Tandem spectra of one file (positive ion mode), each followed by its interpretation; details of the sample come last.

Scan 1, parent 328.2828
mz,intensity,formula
81.0694,5,C6H9+
91.0537,6,C7H7+
95.0850,13,C7H11+
97.1007,7,C7H13+
109.1006,4,C8H13+
123.0797,6,C8H11O+
140.1062,24,C8H14NO+
172.1322,100,C9H18NO2+
219.1366,4,
233.1523,4,
251.1631,4,
261.1474,4,
279.1578,5,
311.1883,4,
Assignment: Composition C19H38NO3+; not identified further. (p = 1.00). Eluted at 8.8 min.

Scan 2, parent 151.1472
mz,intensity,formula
57.0699,7,C4H9+ loss of C7H10
67.0539,16,C5H7+ loss of C6H12
69.0695,7,C5H9+ loss of C6H10
81.0694,27,C6H9+ loss of C5H10
82.0133,12,
86.9921,6,
95.0850,100,C7H11+ loss of C4H8
100.0237,15,
109.1006,82,C8H13+ loss of C3H6
110.0081,11,
123.1161,5,C9H15+ loss of C2H4
128.0185,45,
146.0289,7,
151.1472,32,precursor
Assignment: Composition C11H19+; not identified further. (p = 1.00). Eluted at 9.0 min.

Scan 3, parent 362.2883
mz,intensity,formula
69.0696,28,C5H9+
81.0694,34,C6H9+
85.1007,26,C6H13+
95.0850,44,C7H11+
107.0852,29,C8H11+
113.0955,59,C7H13O+
115.0384,43,C5H7O3+
121.1004,66,C9H13+
139.1110,47,C9H15O+
147.1161,28,C11H15+
217.1418,35,C11H21O4+
277.2148,79,C18H29O2+ loss of CH11NO3
295.2249,76,C18H31O3+ loss of CH9NO2
309.2409,100,C19H33O3+ loss of 2 H2O + NH3
Assignment: Ion C19H40NO5+, likely [M+NH4]+ of C19H36O5; structure open. (p = 0.96). Eluted at 8.9 min.

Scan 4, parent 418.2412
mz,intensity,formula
55.0542,6,C4H7+
72.9398,5,
83.0486,4,
101.0592,7,C5H9O2+
111.0434,25,C6H7O2+
129.0538,17,C6H9O3+
137.0953,2,
183.1009,7,C10H15O3+
201.1109,54,C10H17O4+
255.1562,6,
273.1673,6,C14H25O5+
288.2878,16,
401.2148,100,C20H33O8+ loss of NH3
Assignment: Composition C20H36NO8+; not identified further. Class: Carboxylic acids and derivatives. (p = 1.00). Eluted at 9.0 min.

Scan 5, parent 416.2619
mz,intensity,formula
95.0485,9,C6H7O+
107.0485,19,C7H7O+
119.0848,27,C9H11+
120.0881,14,
121.1007,9,C9H13+
153.0534,9,C8H9O3+
167.0692,34,C9H11O3+
219.1362,10,C14H19O2+
251.1621,11,C15H23O3+
275.1619,19,
289.1777,9,C18H25O3+
317.1728,100,C19H25O4+ loss of C2H13NO3
335.1821,10,
349.1989,63,C20H29O5+ loss of CH9NO2
Assignment: Ion C21H38NO7+, likely [M+NH4]+ of C21H34O7; structure open. (p = 0.96). Eluted at 9.0 min.

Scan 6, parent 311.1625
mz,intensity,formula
95.0850,3,
107.0849,3,
109.1006,5,C8H13+
123.0796,3,
123.1160,3,
149.1316,3,
195.1369,3,
209.1335,3,
237.1262,100,C17H17O+ loss of C3H6O2
251.1411,5,C18H19O+ loss of C2H4O2
275.1988,3,
279.1359,33,C19H19O2+ loss of CH4O
296.1393,5,
311.1603,19,precursor
Assignment: Composition C20H23O3+; not identified further. (p = 1.00). Eluted at 8.9 min.

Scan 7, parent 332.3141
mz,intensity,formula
57.0699,3,C4H9+
70.0648,3,C4H8N+
71.0851,2,C5H11+
85.1006,2,C6H13+
88.0752,21,C4H10NO+
102.0907,1,C5H12NO+
132.1012,1,C6H14NO2+
150.1116,7,C6H16NO3+
237.1834,1,
251.1262,1,
270.2775,19,C17H36NO+ loss of C2H6O2
283.1886,1,
314.3036,2,C19H40NO2+ loss of H2O
332.3140,100,precursor
Assignment: Composition C19H42NO3+; not identified further. Class: Organonitrogen compounds. (p = 0.99). Eluted at 8.9 min.

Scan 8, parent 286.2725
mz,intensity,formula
57.0699,5,C4H9+
71.0851,5,C5H11+
85.1007,2,
86.0595,23,C4H8NO+
100.0751,8,C5H10NO+
104.0701,4,C4H10NO2+
191.1424,2,
219.1371,4,
237.1472,4,
241.1416,2,
255.1577,3,
268.2620,100,C17H34NO+ loss of H2O
286.2725,51,precursor
Assignment: Ion C17H36NO2+, likely [M+H]+ of C17H35NO2; structure open. (p = 0.88). Eluted at 9.0 min.

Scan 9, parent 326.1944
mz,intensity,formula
57.0699,67,C4H9+
95.0849,9,C7H11+
97.0644,7,C6H9O+
101.0228,6,C4H5O3+
107.0847,6,C8H11+
111.0798,100,C7H11O+
125.0954,6,C8H13O+
151.1106,7,C10H15O+
179.1056,14,C11H15O2+
207.1005,36,C12H15O3+
223.1310,6,C13H19O3+
225.1108,15,C12H17O4+
309.1678,9,C17H25O5+ loss of NH3
326.1959,12,precursor
Assignment: Best ion formula, uncertain: C17H28NO5+. (p = 0.88). Eluted at 9.1 min.

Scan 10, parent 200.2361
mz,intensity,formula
57.0699,100,C4H9+
67.0541,9,
69.0695,16,C5H9+
71.0851,90,C5H11+
81.0693,16,
85.1007,58,C6H13+
107.0847,12,
109.1006,29,
123.1160,10,
133.1005,25,
145.1004,10,
151.1110,10,
169.1213,21,
200.2361,69,precursor
Assignment: Composition C13H30N+; not identified further. (p = 0.99). Eluted at 9.0 min.

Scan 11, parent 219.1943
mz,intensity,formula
57.0699,61,C4H9+
71.0851,73,C5H11+
89.0591,100,
107.0696,73,C4H11O3+
119.0848,14,
131.0848,22,
135.0798,14,
145.1003,27,
159.0796,23,
159.1158,42,
173.1315,33,
177.1263,15,
191.1417,20,
201.1264,20,
Assignment: Ion C12H27O3+, likely [M+H]+ of C12H26O3; structure open. (p = 0.98). Eluted at 8.9 min.

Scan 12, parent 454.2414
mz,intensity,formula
95.0847,49,C7H11+
107.0849,43,C8H11+
109.0641,39,C7H9O+
123.0797,39,C8H11O+
210.1839,54,C13H24NO+
239.1451,42,
327.1569,46,C20H23O4+
345.1678,43,C20H25O5+
359.1828,71,C21H27O5+ loss of C2H9NO3
373.1619,45,C21H25O6+ loss of C2H11NO2
387.1754,66,
405.1891,100,C22H29O7+ loss of CH7NO
419.2016,56,
437.2193,56,
Assignment: Composition C23H36NO8+; not identified further. (p = 1.00). Eluted at 8.8 min.

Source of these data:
Source given for the study: environmental samples
Material: algae extract 5% in marine DOM
Extract: PPL solid-phase extraction
Method: laboratory 30
Title: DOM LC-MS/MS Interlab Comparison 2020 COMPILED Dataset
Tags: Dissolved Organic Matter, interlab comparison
